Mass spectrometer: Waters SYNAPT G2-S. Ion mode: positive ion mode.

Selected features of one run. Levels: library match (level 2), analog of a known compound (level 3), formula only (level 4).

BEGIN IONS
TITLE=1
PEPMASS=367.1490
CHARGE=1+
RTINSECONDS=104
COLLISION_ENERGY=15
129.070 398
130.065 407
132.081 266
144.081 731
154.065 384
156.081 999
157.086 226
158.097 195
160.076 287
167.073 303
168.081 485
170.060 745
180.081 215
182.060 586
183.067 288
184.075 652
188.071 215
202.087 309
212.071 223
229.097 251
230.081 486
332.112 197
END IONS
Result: Formula C17H22N2O7, ion [M+H]+. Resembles 1-beta-D-Glucopyranosyl-L-tryptophan (c12ccccc1n(C1OC(CO)C(O)C(O)C1O)cc2CC(N)C(=O)O) but not peak for peak; possibly an isomer.
Assigned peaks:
- m/z 332.112 C17H18NO6+ (loss of H2O + NH3)
- m/z 230.081 C13H12NO3+
- m/z 229.097 C13H13N2O2+
- m/z 202.087 C12H12NO2+
- m/z 188.071 C11H10NO2+
- m/z 184.075 C12H10NO+
- m/z 182.060 C12H8NO+
- m/z 180.081 C13H10N+
- m/z 170.060 C11H8NO+
- m/z 168.081 C12H10N+
- m/z 160.076 C10H10NO+
- m/z 158.097 C11H12N+
- m/z 156.081 C11H10N+
- m/z 144.081 C10H10N+
- m/z 132.081 C9H10N+
- m/z 130.065 C9H8N+
- m/z 129.070 C10H9+

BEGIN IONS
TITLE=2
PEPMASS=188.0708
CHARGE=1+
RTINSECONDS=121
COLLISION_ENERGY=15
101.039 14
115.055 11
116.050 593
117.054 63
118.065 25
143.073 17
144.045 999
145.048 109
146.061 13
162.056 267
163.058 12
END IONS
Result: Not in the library, but it fragments like Methyl indole-3-carboxylate (COC(=O)c1c[nH]c2ccccc12) offset by +12.0000 = +C. That gives C11H9NO2 ([M+H]+). Treat the relationship as a lead only.
Assigned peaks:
- m/z 162.056 C9H8NO2+ (loss of C2H2)
- m/z 146.061 C9H8NO+ (loss of C2H2O)
- m/z 144.045 C9H6NO+ (loss of C2H4O)
- m/z 118.065 C8H8N+ (loss of C3H2O2)
- m/z 116.050 C8H6N+ (loss of C3H4O2)
- m/z 101.039 C8H5+ (loss of C3H5NO2)

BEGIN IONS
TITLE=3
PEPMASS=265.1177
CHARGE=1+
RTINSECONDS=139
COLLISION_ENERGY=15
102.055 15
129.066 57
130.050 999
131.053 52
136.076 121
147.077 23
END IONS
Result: C13H16N2O4, seen as [M+H]+; assigned to Phenylacetylglutamine, NC(=O)CCC(NC(=O)Cc1ccccc1)C(=O)O. Class: Carboxylic acids and derivatives. (p = 0.94).
Assigned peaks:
- m/z 136.076 C8H10NO+ from *NC(=O)Cc1ccccc1
- m/z 130.050 C5H8NO3+ from *C(CCC(N)=O)C(=O)O
- m/z 129.066 C5H9N2O2+
Candidates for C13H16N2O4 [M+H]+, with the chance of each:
- Phenylacetylglutamine, NC(=O)CCC(NC(=O)Cc1ccccc1)C(=O)O 94%
- none of these 6%

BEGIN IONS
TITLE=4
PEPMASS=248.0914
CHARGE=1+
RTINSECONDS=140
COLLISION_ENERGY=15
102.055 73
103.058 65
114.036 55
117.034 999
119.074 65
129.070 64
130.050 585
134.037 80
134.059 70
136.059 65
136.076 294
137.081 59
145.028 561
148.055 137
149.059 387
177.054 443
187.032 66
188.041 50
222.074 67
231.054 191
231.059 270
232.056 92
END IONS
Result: Ion formula probably C13H14NO4+. (p = 0.59).
Assigned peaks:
- m/z 222.074 C11H12NO4+ (loss of C2H2)
- m/z 177.054 C10H9O3+ (loss of C3H5NO)
- m/z 149.059 C9H9O2+ (loss of C4H5NO2)
- m/z 145.028 C9H5O2+
- m/z 136.076 C8H10NO+
- m/z 134.059 C8H8NO+
- m/z 130.050 C5H8NO3+
- m/z 129.070 C10H9+
- m/z 117.034 C8H5O+
- m/z 102.055 C4H8NO2+

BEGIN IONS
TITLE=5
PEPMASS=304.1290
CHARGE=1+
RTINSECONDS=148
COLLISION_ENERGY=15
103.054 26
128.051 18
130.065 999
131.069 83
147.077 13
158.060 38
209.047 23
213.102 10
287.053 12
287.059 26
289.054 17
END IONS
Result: Ion C15H18N3O4+, likely [M+H]+ of C15H17N3O4; structure open. (p = 0.99).
Assigned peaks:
- m/z 130.065 C9H8N+
Candidates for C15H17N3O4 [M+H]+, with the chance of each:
- indol-3-ylacetylglutamine, NC(=O)CCC(NC(=O)Cc1c[nH]c2ccccc12)C(=O)O 21%
- NC(=O)C(CCC(=O)O)NC(=O)Cc1c[nH]c2ccccc12 (in silico) 3%
- none of these 76%

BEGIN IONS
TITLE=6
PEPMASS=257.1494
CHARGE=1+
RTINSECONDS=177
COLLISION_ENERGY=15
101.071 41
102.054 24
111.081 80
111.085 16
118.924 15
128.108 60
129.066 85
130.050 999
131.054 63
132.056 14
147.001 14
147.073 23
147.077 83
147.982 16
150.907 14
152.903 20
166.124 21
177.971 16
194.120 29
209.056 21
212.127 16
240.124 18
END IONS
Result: Ion C12H21N2O4+, likely [M+H]+ of C12H20N2O4; structure open. Class: Carboxylic acids and derivatives. (p = 0.92).
Assigned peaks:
- m/z 147.077 C5H11N2O3+
- m/z 130.050 C5H8NO3+
- m/z 129.066 C5H9N2O2+
- m/z 128.108 C7H14NO+
- m/z 111.081 C7H11O+
- m/z 101.071 C4H9N2O+
Candidates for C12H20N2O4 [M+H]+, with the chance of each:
- C=CCCCCC(=O)NC(CCC(N)=O)C(=O)O (in silico) 8%
- N(2)-[(2E)-3-methylhex-2-enoyl]-glutamine, CCCC(C)=CC(=O)NC(CCC(N)=O)C(=O)O 3%
- none of these 89%

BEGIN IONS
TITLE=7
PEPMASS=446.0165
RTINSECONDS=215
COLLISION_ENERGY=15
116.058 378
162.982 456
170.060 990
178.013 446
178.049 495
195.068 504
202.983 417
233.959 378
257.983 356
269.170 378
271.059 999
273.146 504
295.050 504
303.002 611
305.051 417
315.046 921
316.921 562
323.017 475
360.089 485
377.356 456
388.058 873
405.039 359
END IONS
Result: Unknown.

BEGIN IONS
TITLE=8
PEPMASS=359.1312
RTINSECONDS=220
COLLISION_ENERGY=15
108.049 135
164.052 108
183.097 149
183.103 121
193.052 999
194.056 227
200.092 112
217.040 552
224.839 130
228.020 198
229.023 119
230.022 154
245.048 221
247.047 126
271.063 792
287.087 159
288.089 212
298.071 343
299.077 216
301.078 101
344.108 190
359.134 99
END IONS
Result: No annotation.

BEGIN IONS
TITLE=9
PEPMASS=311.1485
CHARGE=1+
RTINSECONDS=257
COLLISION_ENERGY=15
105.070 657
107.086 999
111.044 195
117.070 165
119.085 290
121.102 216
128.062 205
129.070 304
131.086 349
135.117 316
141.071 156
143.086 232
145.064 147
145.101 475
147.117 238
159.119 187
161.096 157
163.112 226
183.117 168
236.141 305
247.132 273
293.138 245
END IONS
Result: Ion C16H23O6+, likely [M+H]+ of C16H22O6; structure open. (p = 0.88).
Assigned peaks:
- m/z 293.138 C16H21O5+ (loss of H2O)
- m/z 247.132 C15H19O3+ (loss of CH2O2 + H2O)
- m/z 183.117 C14H15+
- m/z 163.112 C11H15O+
- m/z 161.096 C11H13O+
- m/z 147.117 C11H15+
- m/z 145.101 C11H13+
- m/z 145.064 C10H9O+
- m/z 143.086 C11H11+
- m/z 141.071 C11H9+
- m/z 135.117 C10H15+
- m/z 131.086 C10H11+
- m/z 129.070 C10H9+
- m/z 121.102 C9H13+
- m/z 119.085 C9H11+
- m/z 117.070 C9H9+
- m/z 111.044 C6H7O2+
- m/z 107.086 C8H11+
- m/z 105.070 C8H9+

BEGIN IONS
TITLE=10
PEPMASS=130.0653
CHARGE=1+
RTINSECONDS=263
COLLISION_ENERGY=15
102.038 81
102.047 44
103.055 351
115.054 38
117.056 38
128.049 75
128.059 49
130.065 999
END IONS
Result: The ion is C9H8N+. (p = 0.91).
Assigned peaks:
- m/z 103.055 C8H7+ (loss of HCN)

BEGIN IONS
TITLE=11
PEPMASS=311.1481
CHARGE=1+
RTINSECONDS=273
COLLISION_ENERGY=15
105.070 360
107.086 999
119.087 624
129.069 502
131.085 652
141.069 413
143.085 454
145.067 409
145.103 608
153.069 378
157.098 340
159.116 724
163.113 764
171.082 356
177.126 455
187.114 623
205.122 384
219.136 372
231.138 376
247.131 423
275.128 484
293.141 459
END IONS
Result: Ion formula probably C16H23O6+. (p = 0.90).
Assigned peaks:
- m/z 293.141 C16H21O5+ (loss of H2O)
- m/z 275.128 C16H19O4+ (loss of 2 H2O)
- m/z 247.131 C15H19O3+ (loss of CH2O2 + H2O)
- m/z 231.138 C15H19O2+ (loss of CH4O4)
- m/z 205.122 C13H17O2+
- m/z 187.114 C13H15O+
- m/z 177.126 C12H17O+
- m/z 163.113 C11H15O+
- m/z 159.116 C12H15+
- m/z 153.069 C12H9+
- m/z 143.085 C11H11+
- m/z 141.069 C11H9+
- m/z 131.085 C10H11+
- m/z 129.069 C10H9+
- m/z 119.087 C9H11+
- m/z 107.086 C8H11+
- m/z 105.070 C8H9+

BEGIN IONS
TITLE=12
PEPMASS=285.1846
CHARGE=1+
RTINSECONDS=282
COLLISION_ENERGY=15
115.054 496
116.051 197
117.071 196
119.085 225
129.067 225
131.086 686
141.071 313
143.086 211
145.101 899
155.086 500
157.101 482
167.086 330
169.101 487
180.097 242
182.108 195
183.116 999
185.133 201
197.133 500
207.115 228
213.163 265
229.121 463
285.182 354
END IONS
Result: The ion is C19H25O2+. (p = 1.00).
Assigned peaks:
- m/z 285.182 C19H25O2+ (precursor)
- m/z 229.121 C15H17O2+ (loss of C4H8)
- m/z 213.163 C16H21+ (loss of C3H4O2)
- m/z 197.133 C15H17+ (loss of C4H8O2)
- m/z 185.133 C14H17+
- m/z 183.116 C14H15+
- m/z 169.101 C13H13+
- m/z 167.086 C13H11+
- m/z 157.101 C12H13+
- m/z 155.086 C12H11+
- m/z 145.101 C11H13+
- m/z 143.086 C11H11+
- m/z 141.071 C11H9+
- m/z 131.086 C10H11+
- m/z 119.085 C9H11+
- m/z 117.071 C9H9+
- m/z 115.054 C9H7+

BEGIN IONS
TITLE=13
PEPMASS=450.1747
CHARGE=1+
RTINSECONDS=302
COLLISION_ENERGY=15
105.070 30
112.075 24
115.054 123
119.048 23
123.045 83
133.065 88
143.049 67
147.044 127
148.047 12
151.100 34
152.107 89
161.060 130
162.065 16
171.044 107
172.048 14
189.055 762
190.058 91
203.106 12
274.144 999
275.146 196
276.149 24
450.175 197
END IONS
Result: Ion C22H28NO9+, likely [M+H]+ of C22H27NO9; structure open. (p = 0.99).
Assigned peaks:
- m/z 450.175 C22H28NO9+ (precursor)
- m/z 274.144 C16H20NO3+
- m/z 189.055 C11H9O3+
- m/z 171.044 C11H7O2+
- m/z 161.060 C10H9O2+
- m/z 152.107 C9H14NO+
- m/z 147.044 C9H7O2+
- m/z 143.049 C10H7O+
- m/z 133.065 C9H9O+
- m/z 123.045 C7H7O2+
- m/z 115.054 C9H7+
Candidates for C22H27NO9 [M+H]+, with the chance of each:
- O=C(O)C1OC(Oc2cc(C=CC=CC(=O)N3CCCCC3)ccc2O)C(O)C(O)C1O 17%
- O=C(O)C1OC(Oc2ccc(C=CC=CC(=O)N3CCCCC3)cc2O)C(O)C(O)C1O (in silico) 6%
- none of these 77%

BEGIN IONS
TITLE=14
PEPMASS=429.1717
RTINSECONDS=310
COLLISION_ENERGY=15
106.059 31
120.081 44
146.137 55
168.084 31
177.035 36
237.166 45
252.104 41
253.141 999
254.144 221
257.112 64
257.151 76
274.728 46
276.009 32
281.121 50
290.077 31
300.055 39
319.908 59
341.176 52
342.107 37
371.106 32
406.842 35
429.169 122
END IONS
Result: Not annotated.

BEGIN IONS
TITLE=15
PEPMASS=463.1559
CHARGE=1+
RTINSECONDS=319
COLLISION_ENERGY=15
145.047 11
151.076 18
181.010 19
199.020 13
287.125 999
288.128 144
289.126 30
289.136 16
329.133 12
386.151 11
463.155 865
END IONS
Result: Ion C21H28NaO10+, likely [M+Na]+ of C21H28O10; structure open. (p = 0.97).
Assigned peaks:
- m/z 463.155 C21H28NaO10+ (precursor)
- m/z 287.125 C15H20NaO4+
Candidates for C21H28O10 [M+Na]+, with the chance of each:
- gamma-CEHC glucuronide, Cc1c(OC2OC(C(=O)O)C(O)C(O)C2O)cc2c(c1C)OC(C)(CCC(=O)O)CC2 44%
- none of these 56%

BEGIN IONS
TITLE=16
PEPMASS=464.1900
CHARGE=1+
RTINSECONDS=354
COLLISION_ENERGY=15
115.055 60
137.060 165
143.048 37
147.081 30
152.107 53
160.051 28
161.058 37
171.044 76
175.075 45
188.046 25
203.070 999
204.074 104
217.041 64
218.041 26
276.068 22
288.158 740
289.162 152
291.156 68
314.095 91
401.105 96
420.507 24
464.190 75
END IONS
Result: Ion C23H30NO9+, likely [M+H]+ of C23H29NO9; structure open. (p = 0.94).
Assigned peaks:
- m/z 464.190 C23H30NO9+ (precursor)
- m/z 288.158 C17H22NO3+
- m/z 203.070 C12H11O3+
- m/z 175.075 C11H11O2+
- m/z 171.044 C11H7O2+
- m/z 152.107 C9H14NO+
- m/z 137.060 C8H9O2+
- m/z 115.055 C9H7+
Candidates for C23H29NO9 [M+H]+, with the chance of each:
- COc1cc(C=CC=CC(=O)N2CCCCC2)ccc1OC1OC(C(=O)O)C(O)C(O)C1O (in silico) 21%
- COc1ccc(C=CC=CC(=O)N2CCCCC2)cc1OC1OC(C(=O)O)C(O)C(O)C1O (in silico) 3%
- none of these 76%

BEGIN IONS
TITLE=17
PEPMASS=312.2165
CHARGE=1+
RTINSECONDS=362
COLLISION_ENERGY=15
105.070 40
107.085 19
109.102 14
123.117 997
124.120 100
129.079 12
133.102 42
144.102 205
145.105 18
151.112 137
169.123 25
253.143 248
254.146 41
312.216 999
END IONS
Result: The ion is C17H30NO4+. (p = 0.93).
Assigned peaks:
- m/z 312.216 C17H30NO4+ (precursor)
- m/z 253.143 C14H21O4+ (loss of C3H9N)
- m/z 151.112 C10H15O+
- m/z 144.102 C7H14NO2+
- m/z 133.102 C10H13+
- m/z 123.117 C9H15+
Candidates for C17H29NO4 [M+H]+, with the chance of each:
- CC(C)=CCCC(C)=CC(=O)OC(CC(=O)[O-])C[N+](C)(C)C 23%
- none of these 77%

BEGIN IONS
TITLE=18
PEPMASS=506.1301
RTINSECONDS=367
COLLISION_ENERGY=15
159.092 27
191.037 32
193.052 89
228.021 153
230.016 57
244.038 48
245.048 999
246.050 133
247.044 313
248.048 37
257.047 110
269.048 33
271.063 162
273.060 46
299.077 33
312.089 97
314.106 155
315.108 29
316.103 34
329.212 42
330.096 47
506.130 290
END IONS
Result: No confident match or formula.

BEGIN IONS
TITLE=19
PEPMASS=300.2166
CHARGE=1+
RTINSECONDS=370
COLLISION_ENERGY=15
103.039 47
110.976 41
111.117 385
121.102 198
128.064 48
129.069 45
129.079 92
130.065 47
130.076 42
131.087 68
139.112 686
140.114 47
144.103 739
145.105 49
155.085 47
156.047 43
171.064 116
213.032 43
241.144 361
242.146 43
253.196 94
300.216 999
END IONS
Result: The ion is C16H30NO4+. (p = 1.00).
Assigned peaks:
- m/z 300.216 C16H30NO4+ (precursor)
- m/z 241.144 C13H21O4+ (loss of C3H9N)
- m/z 171.064 C8H11O4+
- m/z 155.085 C12H11+
- m/z 144.103 C7H14NO2+
- m/z 139.112 C9H15O+
- m/z 131.087 C10H11+
- m/z 130.065 C9H8N+
- m/z 129.069 C10H9+
- m/z 121.102 C9H13+
- m/z 111.117 C8H15+
- m/z 103.039 C4H7O3+

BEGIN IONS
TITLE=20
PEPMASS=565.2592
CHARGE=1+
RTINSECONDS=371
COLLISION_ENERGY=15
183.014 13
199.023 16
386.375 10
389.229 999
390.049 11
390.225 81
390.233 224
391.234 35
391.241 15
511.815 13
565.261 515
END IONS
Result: Ion C27H42NaO11+, likely [M+Na]+ of C27H42O11; structure open. (p = 0.97).
Assigned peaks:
- m/z 565.261 C27H42NaO11+ (precursor)
- m/z 389.229 C21H34NaO5+
Candidates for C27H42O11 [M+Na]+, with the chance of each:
- Cortolone-3-glucuronide, CC12CC(OC3OC(C(=O)O)C(O)C(O)C3O)CCC1CCC1C2C(=O)CC2(C)C1CCC2(O)C(O)CO 21%
- CC12CCC(O)CC1CCC1C2C(O)CC2(C)C1CCC2(O)C(=O)COC1OC(C(=O)O)C(O)C(O)C1O 11%
- CC12CCC(OC3OC(C(=O)O)C(O)C(O)C3O)CC1CCC1C2C(O)CC2(C)C1CCC2(O)C(=O)CO 8%
- CC12CC(=O)C(OC3OC(C(=O)O)C(O)C(O)C3O)CC1CCC1C2C(O)CC2(C)C1CCC2(O)CCO 5%
- none of these 55%
